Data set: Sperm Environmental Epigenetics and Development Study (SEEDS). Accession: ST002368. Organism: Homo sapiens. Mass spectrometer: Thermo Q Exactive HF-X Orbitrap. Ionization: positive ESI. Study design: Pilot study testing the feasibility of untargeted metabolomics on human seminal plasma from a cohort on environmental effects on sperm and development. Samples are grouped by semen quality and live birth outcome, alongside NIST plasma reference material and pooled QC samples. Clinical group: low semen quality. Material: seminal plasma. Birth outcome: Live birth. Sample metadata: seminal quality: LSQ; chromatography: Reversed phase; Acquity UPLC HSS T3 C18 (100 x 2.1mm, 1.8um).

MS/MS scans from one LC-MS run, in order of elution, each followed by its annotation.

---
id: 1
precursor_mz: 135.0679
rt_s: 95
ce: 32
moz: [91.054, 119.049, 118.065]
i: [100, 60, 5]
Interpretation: No confident match or formula.

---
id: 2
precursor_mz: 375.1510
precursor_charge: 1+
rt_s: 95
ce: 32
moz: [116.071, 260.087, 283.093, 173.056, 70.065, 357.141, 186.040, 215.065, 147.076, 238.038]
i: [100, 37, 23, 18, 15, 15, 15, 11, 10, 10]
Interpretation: C14H23N4O8+; most likely C14H22N4O8 as [M+H]+. No structure assigned. Class: Polypeptides. Estimated probability 0.99.
Structure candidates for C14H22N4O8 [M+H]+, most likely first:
- NCC(=O)NC(CC(=O)O)C(=O)NC(CO)C(=O)N1CCCC1C(=O)O (in silico): 0.22
- none of these: 0.78
Annotated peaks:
- 357.141 C14H21N4O7+
- 283.093 C12H15N2O6+
- 260.087 C9H14N3O6+
- 186.040 C7H8NO5+
- 173.056 C6H9N2O4+
- 147.076 C5H11N2O3+
- 116.071 C5H10NO2+
- 70.065 C4H8N+

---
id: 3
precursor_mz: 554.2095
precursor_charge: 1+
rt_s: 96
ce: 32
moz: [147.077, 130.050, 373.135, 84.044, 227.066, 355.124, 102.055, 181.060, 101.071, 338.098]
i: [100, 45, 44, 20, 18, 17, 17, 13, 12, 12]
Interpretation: C23H32N5O11+; most likely C23H31N5O11 as [M+H]+. No structure assigned. Class: Polypeptides. Estimated probability 0.99.
Structure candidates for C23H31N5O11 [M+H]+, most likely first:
- NC(=O)CCC(NC(=O)C(CC(=O)O)NC(=O)C(N)CCC(=O)O)C(=O)NC(Cc1ccc(O)cc1)C(=O)O (in silico): 0.11
- NC(=O)CCC(NC(=O)CC(NC(=O)C(N)CCC(=O)O)C(=O)NC(Cc1ccc(O)cc1)C(=O)O)C(=O)O (in silico): 0.03
- none of these: 0.86
Annotated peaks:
- 373.135 C14H21N4O8+
- 338.098 C14H16N3O7+
- 227.066 C9H11N2O5+
- 181.060 C8H9N2O3+
- 147.077 C5H11N2O3+
- 130.050 C5H8NO3+
- 102.055 C4H8NO2+
- 101.071 C4H9N2O+
- 84.044 C4H6NO+

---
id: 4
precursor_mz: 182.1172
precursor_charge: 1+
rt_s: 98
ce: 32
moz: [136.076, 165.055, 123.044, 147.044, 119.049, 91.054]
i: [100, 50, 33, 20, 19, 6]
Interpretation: C10H16NO2+; most likely C10H15NO2 as [M+H]+. No structure assigned. Estimated probability 0.94.
Structure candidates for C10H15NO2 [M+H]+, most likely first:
- Etilefrine, CCNCC(O)c1cccc(O)c1: 0.38
- none of these: 0.62
Annotated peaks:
- 136.076 C8H10NO+
- 123.044 C7H7O2+
- 119.049 C8H7O+
- 91.054 C7H7+

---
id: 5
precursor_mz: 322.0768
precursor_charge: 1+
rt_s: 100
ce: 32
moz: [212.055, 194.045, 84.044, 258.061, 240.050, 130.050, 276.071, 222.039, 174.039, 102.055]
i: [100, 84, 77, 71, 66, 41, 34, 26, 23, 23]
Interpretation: C11H16NO10+; most likely C11H15NO10 as [M+H]+. No structure assigned. Class: Carboxylic acids and derivatives. Estimated probability 0.99.
Structure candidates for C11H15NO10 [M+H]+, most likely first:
- O=C(O)CCC(NC(=O)CC(O)(CC(=O)O)C(=O)O)C(=O)O: 0.30
- O=C(O)CCC(NC(=O)C(O)(CC(=O)O)CC(=O)O)C(=O)O: 0.23
- NC(CCC(=O)O)C(=O)OC(CC(=O)O)(CC(=O)O)C(=O)O: 0.05
- none of these: 0.42
Annotated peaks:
- 276.071 C10H14NO8+
- 258.061 C10H12NO7+
- 240.050 C10H10NO6+
- 222.039 C10H8NO5+
- 212.055 C9H10NO5+
- 194.045 C9H8NO4+
- 174.039 C6H8NO5+
- 130.050 C5H8NO3+
- 102.055 C4H8NO2+
- 84.044 C4H6NO+

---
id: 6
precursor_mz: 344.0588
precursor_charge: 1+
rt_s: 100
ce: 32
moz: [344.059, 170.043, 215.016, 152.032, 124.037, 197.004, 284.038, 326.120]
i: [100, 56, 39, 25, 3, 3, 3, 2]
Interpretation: C11H15NNaO10+; most likely C11H15NO10 as [M+Na]+. No structure assigned. Class: Carboxylic acids and derivatives. Estimated probability 0.97.
Structure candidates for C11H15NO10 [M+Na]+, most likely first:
- O=C(O)CCC(NC(=O)CC(O)(CC(=O)O)C(=O)O)C(=O)O: 0.16
- O=C(O)CCC(NC(=O)C(O)(CC(=O)O)CC(=O)O)C(=O)O: 0.05
- NC(CCC(=O)OC(CC(=O)O)(CC(=O)O)C(=O)O)C(=O)O: 0.05
- NC(CCC(=O)O)C(=O)OC(CC(=O)O)(CC(=O)O)C(=O)O: 0.04
- none of these: 0.70
Annotated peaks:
- 344.059 C11H15NNaO10+ (precursor)
- 284.038 C9H11NNaO8+
- 215.016 C6H8NaO7+
- 170.043 C5H9NNaO4+
- 152.032 C5H7NNaO3+
- 124.037 C4H7NNaO2+

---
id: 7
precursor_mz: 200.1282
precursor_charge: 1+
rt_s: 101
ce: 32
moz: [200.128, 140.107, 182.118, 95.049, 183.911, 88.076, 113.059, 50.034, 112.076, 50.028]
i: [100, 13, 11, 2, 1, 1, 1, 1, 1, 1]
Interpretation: C10H18NO3+; most likely C10H17NO3 as [M+H]+. No structure assigned. Estimated probability 0.80.
Structure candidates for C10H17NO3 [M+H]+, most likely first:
- 2-(1-morpholin-4-ylcyclobutyl)acetic acid, O=C(O)CC1(N2CCOCC2)CCC1: 0.28
- none of these: 0.72
Annotated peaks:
- 200.128 C10H18NO3+ (precursor)
- 182.118 C10H16NO2+
- 140.107 C8H14NO+
- 113.059 C6H9O2+
- 112.076 C6H10NO+
- 95.049 C6H7O+
- 88.076 C4H10NO+

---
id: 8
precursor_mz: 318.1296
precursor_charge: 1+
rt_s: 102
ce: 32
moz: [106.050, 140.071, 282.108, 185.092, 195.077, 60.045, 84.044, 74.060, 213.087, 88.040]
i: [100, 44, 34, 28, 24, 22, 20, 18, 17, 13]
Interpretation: Composition C12H20N3O7+; not identified further. Estimated probability 0.95.
Structure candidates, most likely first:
- Glu-Thr-Ser, CC(O)C(NC(=O)C(N)CCC(=O)O)C(=O)NC(CO)C(=O)O as [M+H-H2O]+: 0.24
- CC(O)C(NC(=O)C1CCC(=O)N1)C(=O)NC(CO)C(=O)O as [M+H]+ (in silico): 0.05
- none of these: 0.71
Annotated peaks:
- 282.108 C12H16N3O5+
- 213.087 C9H13N2O4+
- 195.077 C9H11N2O3+
- 185.092 C8H13N2O3+
- 140.071 C7H10NO2+
- 106.050 C3H8NO3+
- 88.040 C3H6NO2+
- 84.044 C4H6NO+
- 74.060 C3H8NO+
- 60.045 C2H6NO+

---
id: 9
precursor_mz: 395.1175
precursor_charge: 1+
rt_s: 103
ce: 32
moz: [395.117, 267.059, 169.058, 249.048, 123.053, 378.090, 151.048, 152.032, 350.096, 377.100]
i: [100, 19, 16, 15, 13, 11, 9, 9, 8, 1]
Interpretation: C14H20N4NaO8+; most likely C14H20N4O8 as [M+Na]+. No structure assigned. Estimated probability 0.98.
Structure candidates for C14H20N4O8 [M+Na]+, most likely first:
- NC(=O)CCC(NC(=O)C(CC(=O)O)NC(=O)C1CCC(=O)N1)C(=O)O (in silico): 0.19
- none of these: 0.81
Annotated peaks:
- 395.117 C14H20N4NaO8+ (precursor)
- 378.090 C14H17N3NaO8+
- 350.096 C13H17N3NaO7+
- 267.059 C9H12N2NaO6+
- 249.048 C9H10N2NaO5+
- 169.058 C5H10N2NaO3+
- 152.032 C5H7NNaO3+
- 151.048 C5H8N2NaO2+
- 123.053 C4H8N2NaO+

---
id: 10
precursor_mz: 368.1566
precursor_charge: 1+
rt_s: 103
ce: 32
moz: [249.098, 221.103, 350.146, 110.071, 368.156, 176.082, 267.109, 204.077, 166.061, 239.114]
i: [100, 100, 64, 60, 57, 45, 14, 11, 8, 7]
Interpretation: Composition C15H22N5O6+; not identified further. Class: Polypeptides. Estimated probability 1.00.
Structure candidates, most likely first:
- CC(O)C(NC(=O)C(Cc1cnc[nH]1)NC(=O)C(N)CCC(=O)O)C(=O)O as [M+H-H2O]+: 0.18
- O=C1CCC(C(=O)NC(Cc2cnc[nH]2)C(=O)NC(CCO)C(=O)O)N1 as [M+H]+ (in silico): 0.03
- none of these: 0.79
Annotated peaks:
- 368.156 C15H22N5O6+ (precursor)
- 350.146 C15H20N5O5+
- 267.109 C11H15N4O4+
- 249.098 C11H13N4O3+
- 239.114 C10H15N4O3+
- 221.103 C10H13N4O2+
- 204.077 C10H10N3O2+
- 176.082 C9H10N3O+
- 166.061 C7H8N3O2+
- 110.071 C5H8N3+

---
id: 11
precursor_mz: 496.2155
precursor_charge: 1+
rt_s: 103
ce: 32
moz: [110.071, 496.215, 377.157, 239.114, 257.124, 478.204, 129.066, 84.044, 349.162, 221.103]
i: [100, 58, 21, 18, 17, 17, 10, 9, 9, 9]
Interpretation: C20H30N7O8+; most likely C20H29N7O8 as [M+H]+. No structure assigned. Class: Polypeptides. Estimated probability 0.94.
Structure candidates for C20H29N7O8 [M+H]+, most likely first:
- CC(O)C(NC(=O)C(Cc1cnc[nH]1)NC(=O)C(CCC(N)=O)NC(=O)C1CCC(=O)N1)C(=O)O (in silico): 0.11
- none of these: 0.89
Annotated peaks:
- 496.215 C20H30N7O8+ (precursor)
- 478.204 C20H28N7O7+
- 377.157 C16H21N6O5+
- 257.124 C10H17N4O4+
- 239.114 C10H15N4O3+
- 221.103 C10H13N4O2+
- 129.066 C5H9N2O2+
- 110.071 C5H8N3+
- 84.044 C4H6NO+

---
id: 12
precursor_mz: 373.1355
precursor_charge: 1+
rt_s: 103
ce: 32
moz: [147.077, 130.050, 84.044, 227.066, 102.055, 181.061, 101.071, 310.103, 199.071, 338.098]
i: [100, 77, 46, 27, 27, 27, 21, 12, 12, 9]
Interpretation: Composition C14H21N4O8+; not identified further. Estimated probability 1.00.
Annotated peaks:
- 338.098 C14H16N3O7+
- 310.103 C13H16N3O6+
- 227.066 C9H11N2O5+
- 199.071 C8H11N2O4+
- 181.061 C8H9N2O3+
- 147.077 C5H11N2O3+
- 130.050 C5H8NO3+
- 102.055 C4H8NO2+
- 101.071 C4H9N2O+
- 84.044 C4H6NO+

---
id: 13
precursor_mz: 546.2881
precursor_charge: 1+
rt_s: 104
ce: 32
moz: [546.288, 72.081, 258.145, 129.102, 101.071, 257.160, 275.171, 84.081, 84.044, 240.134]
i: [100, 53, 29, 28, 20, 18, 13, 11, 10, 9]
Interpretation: C22H40N7O9+; most likely C22H39N7O9 as [M+H]+. No structure assigned. Class: Polypeptides. Estimated probability 1.00.
Structure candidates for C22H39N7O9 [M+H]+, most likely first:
- CC(C)C(NC(=O)CNC(=O)C(N)CC(=O)O)C(=O)NC(CCC(N)=O)C(=O)NC(CCCCN)C(=O)O (in silico): 0.21
- none of these: 0.79
Annotated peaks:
- 546.288 C22H40N7O9+ (precursor)
- 275.171 C11H23N4O4+
- 258.145 C11H20N3O4+
- 257.160 C11H21N4O3+
- 240.134 C11H18N3O3+
- 129.102 C6H13N2O+
- 101.071 C4H9N2O+
- 84.081 C5H10N+
- 84.044 C4H6NO+
- 72.081 C4H10N+

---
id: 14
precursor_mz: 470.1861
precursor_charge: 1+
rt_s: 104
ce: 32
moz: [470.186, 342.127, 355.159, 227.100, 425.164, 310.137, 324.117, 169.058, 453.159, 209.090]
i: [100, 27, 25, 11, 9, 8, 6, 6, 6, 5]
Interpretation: C17H29N5NaO9+; most likely C17H29N5O9 as [M+Na]+. No structure assigned. Estimated probability 0.99.
Structure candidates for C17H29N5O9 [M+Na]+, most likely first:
- CC(C)C(NC(=O)C(N)CC(=O)O)C(=O)NC(CO)C(=O)NC(CCC(N)=O)C(=O)O (in silico): 0.14
- none of these: 0.86
Annotated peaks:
- 470.186 C17H29N5NaO9+ (precursor)
- 453.159 C17H26N4NaO9+
- 425.164 C16H26N4NaO8+
- 355.159 C13H24N4NaO6+
- 342.127 C12H21N3NaO7+
- 324.117 C12H19N3NaO6+
- 310.137 C12H21N3NaO5+
- 227.100 C8H16N2NaO4+
- 209.090 C8H14N2NaO3+
- 169.058 C5H10N2NaO3+

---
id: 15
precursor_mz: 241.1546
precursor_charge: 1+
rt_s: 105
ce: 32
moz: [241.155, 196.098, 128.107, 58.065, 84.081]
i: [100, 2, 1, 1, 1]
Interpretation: Composition C12H21N2O3+; not identified further. Estimated probability 0.98.
Annotated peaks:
- 241.155 C12H21N2O3+ (precursor)
- 196.098 C10H14NO3+
- 128.107 C7H14NO+
- 84.081 C5H10N+
- 58.065 C3H8N+

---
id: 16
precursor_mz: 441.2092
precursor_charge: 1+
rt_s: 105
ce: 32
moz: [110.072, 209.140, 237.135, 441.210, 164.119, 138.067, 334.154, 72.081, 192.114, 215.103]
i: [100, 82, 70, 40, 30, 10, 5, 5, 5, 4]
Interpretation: C18H29N6O7+; most likely C18H28N6O7 as [M+H]+. No structure assigned. Class: Polypeptides. Estimated probability 1.00.
Structure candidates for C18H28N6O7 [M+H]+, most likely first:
- CC(NC(=O)C(CC(=O)O)NC(=O)C(NC(=O)C(N)Cc1cnc[nH]1)C(C)C)C(=O)O (in silico): 0.21
- none of these: 0.79
Annotated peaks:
- 441.210 C18H29N6O7+ (precursor)
- 237.135 C11H17N4O2+
- 215.103 C9H15N2O4+
- 209.140 C10H17N4O+
- 164.119 C9H14N3+
- 138.067 C6H8N3O+
- 110.072 C5H8N3+
- 72.081 C4H10N+

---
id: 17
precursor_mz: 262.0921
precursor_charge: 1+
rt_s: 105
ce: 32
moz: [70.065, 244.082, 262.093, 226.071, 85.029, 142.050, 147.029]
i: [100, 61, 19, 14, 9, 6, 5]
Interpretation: Composition C10H16NO7+; not identified further. Class: Carboxylic acids and derivatives. Estimated probability 0.98.
Annotated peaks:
- 262.093 C10H16NO7+ (precursor)
- 244.082 C10H14NO6+
- 226.071 C10H12NO5+
- 147.029 C5H7O5+
- 142.050 C6H8NO3+
- 85.029 C4H5O2+
- 70.065 C4H8N+

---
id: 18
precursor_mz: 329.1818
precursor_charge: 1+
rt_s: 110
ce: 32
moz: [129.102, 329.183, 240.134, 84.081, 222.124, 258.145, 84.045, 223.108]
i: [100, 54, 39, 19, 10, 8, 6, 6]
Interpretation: Composition C14H25N4O5+; not identified further. Estimated probability 1.00.
Annotated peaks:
- 329.183 C14H25N4O5+ (precursor)
- 258.145 C11H20N3O4+
- 240.134 C11H18N3O3+
- 223.108 C11H15N2O3+
- 222.124 C11H16N3O2+
- 129.102 C6H13N2O+
- 84.081 C5H10N+
- 84.045 C4H6NO+

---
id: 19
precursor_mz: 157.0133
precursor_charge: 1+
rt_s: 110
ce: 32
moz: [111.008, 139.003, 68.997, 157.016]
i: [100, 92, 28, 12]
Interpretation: Composition C6H5O5+; not identified further. Estimated probability 1.00.
Annotated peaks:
- 111.008 C5H3O3+
- 68.997 C3HO2+

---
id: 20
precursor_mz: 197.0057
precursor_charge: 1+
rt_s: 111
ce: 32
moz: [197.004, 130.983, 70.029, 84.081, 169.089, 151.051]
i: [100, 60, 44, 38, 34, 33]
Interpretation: Unassigned.

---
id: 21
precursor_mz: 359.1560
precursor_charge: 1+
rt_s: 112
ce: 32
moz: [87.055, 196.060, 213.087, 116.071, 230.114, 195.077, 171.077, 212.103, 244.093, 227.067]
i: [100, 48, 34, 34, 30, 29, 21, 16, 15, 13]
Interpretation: C14H23N4O7+; most likely C14H22N4O7 as [M+H]+. No structure assigned. Estimated probability 1.00.
Structure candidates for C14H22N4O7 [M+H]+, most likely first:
- Glu-Asn-Pro, NC(=O)CC(NC(=O)C(N)CCC(=O)O)C(=O)N1CCCC1C(=O)O: 0.07
- NC(=O)CC(NC(=O)CCC(N)C(=O)O)C(=O)N1CCCC1C(=O)O (in silico): 0.06
- none of these: 0.87
Annotated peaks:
- 244.093 C9H14N3O5+
- 230.114 C9H16N3O4+
- 227.067 C9H11N2O5+
- 213.087 C9H13N2O4+
- 212.103 C9H14N3O3+
- 196.060 C9H10NO4+
- 195.077 C9H11N2O3+
- 171.077 C7H11N2O3+
- 116.071 C5H10NO2+
- 87.055 C3H7N2O+

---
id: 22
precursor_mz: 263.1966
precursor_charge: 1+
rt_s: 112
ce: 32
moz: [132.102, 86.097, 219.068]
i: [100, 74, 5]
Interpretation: Composition C12H27N2O4+; not identified further. Class: Carboxylic acids and derivatives. Estimated probability 1.00.
Annotated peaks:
- 132.102 C6H14NO2+
- 86.097 C5H12N+

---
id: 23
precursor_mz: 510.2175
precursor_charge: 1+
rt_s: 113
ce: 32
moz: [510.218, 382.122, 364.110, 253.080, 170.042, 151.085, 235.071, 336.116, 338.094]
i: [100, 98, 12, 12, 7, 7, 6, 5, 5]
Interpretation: C20H33N5NaO9+; most likely C20H33N5O9 as [M+Na]+. No structure assigned. Estimated probability 0.96.
Structure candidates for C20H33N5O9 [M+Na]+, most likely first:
- CC(O)C(NC(=O)C1CCC(=O)N1)C(=O)NC(CCC(=O)O)C(=O)NC(CCCCN)C(=O)O (in silico): 0.17
- none of these: 0.83
Annotated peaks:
- 510.218 C20H33N5NaO9+ (precursor)
- 382.122 C14H21N3NaO8+
- 364.110 C11H18N5O9+
- 338.094 C9H16N5O9+
- 336.116 C10H18N5O8+
- 253.080 C9H14N2NaO5+
- 170.042 C5H9NNaO4+
- 151.085 C6H12N2NaO+

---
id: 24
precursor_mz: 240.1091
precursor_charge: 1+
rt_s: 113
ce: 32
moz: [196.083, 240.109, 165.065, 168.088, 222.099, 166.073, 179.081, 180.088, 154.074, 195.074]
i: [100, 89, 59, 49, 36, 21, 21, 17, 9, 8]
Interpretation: Dihydrobiopterin, C9H13N5O3, [M+H]+, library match (level 2). SMILES C1(C(O)C(C)O)=Nc2c([nH]c(N)nc2=O)NC1. Class: Organoheterocyclic compounds > Pteridines and derivatives.
Annotated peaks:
- 240.109 C9H14N5O3+ (precursor)
- 222.099 C9H12N5O2+
- 196.083 C7H10N5O2+
- 180.088 C7H10N5O+
- 168.088 C6H10N5O+
- 166.073 C6H8N5O+ from *C1=Nc2c([nH]c(N)nc2=O)NC1
- 165.065 C6H7N5O+•

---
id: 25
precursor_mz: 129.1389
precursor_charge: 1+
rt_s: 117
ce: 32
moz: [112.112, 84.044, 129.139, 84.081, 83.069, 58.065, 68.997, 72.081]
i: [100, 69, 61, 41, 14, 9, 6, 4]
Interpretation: Composition C7H17N2+; not identified further. May be an in-source fragment. Estimated probability 1.00.
Annotated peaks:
- 129.139 C7H17N2+ (precursor)
- 112.112 C7H14N+
- 84.081 C5H10N+
- 72.081 C4H10N+
- 58.065 C3H8N+

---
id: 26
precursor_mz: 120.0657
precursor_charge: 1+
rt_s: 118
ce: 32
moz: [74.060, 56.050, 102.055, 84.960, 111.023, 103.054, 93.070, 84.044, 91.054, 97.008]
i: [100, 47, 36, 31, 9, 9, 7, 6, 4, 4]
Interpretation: Level 2: threonine | C4H9NO3 | [M+H]+ | CC(O)C(N)C(=O)O The spectrum does not separate it from N-Methylserine (CNC(CO)C(=O)O). (Organic acids and derivatives > Carboxylic acids and derivatives).
Annotated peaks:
- 102.055 C4H8NO2+
- 84.044 C4H6NO+
- 74.060 C3H8NO+
- 56.050 C3H6N+

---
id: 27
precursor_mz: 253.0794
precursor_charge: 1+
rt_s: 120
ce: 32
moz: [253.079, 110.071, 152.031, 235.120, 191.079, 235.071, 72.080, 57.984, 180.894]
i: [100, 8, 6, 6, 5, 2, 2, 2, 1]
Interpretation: Composition C9H14N2NaO5+; not identified further. Another ion of the same compound would help confirm this. Estimated probability 0.98.
Annotated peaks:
- 253.079 C9H14N2NaO5+ (precursor)
- 191.079 C8H12N2NaO2+
- 152.031 C5H7NNaO3+
- 72.080 C4H10N+

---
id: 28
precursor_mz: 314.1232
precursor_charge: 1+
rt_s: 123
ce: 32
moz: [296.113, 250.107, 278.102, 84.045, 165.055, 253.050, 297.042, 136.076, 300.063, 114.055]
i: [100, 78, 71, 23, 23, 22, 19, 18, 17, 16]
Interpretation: C14H20NO7+; most likely C14H19NO7 as [M+H]+. No structure assigned. Class: Carboxylic acids and derivatives. Estimated probability 0.94.
Structure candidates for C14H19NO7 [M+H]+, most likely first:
- O=C(O)C(Cc1ccc(O)cc1)NCC1(O)OCC(O)C1O (in silico): 0.10
- O=C(O)C(Cc1ccc(O)cc1)NCC(=O)C(O)C(O)CO (in silico): 0.07
- none of these: 0.83
Annotated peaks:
- 296.113 C14H18NO6+
- 278.102 C14H16NO5+
- 250.107 C13H16NO4+
- 165.055 C9H9O3+
- 136.076 C8H10NO+
- 114.055 C5H8NO2+
- 84.045 C4H6NO+

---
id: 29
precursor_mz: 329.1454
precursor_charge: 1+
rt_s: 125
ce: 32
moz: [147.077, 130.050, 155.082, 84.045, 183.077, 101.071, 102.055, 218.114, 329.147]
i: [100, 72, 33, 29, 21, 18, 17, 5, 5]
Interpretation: Composition C13H21N4O6+; not identified further. Class: Polypeptides. Estimated probability 1.00.
Structure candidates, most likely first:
- CC(NC(=O)C1CCC(=O)N1)C(=O)NC(CCC(N)=O)C(=O)O as [M+H]+ (in silico): 0.08
- Glu-Ala-Gln, CC(NC(=O)C(N)CCC(=O)O)C(=O)NC(CCC(N)=O)C(=O)O as [M+H-H2O]+: 0.07
- none of these: 0.85
Annotated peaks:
- 329.147 C13H21N4O6+ (precursor)
- 218.114 C8H16N3O4+
- 183.077 C8H11N2O3+
- 155.082 C7H11N2O2+
- 147.077 C5H11N2O3+
- 130.050 C5H8NO3+
- 102.055 C4H8NO2+
- 101.071 C4H9N2O+
- 84.045 C4H6NO+

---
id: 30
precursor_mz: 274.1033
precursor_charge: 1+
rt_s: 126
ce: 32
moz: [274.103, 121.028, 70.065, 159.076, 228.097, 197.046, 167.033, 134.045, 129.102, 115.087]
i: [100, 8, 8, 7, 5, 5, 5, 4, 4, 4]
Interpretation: Composition C10H16N3O6+; not identified further. Estimated probability 0.98.
Annotated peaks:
- 274.103 C10H16N3O6+ (precursor)
- 228.097 C9H14N3O4+
- 167.033 C8H7O4+
- 159.076 C6H11N2O3+
- 134.045 C4H8NO4+
- 129.102 C6H13N2O+
- 121.028 C7H5O2+
- 115.087 C5H11N2O+
- 70.065 C4H8N+
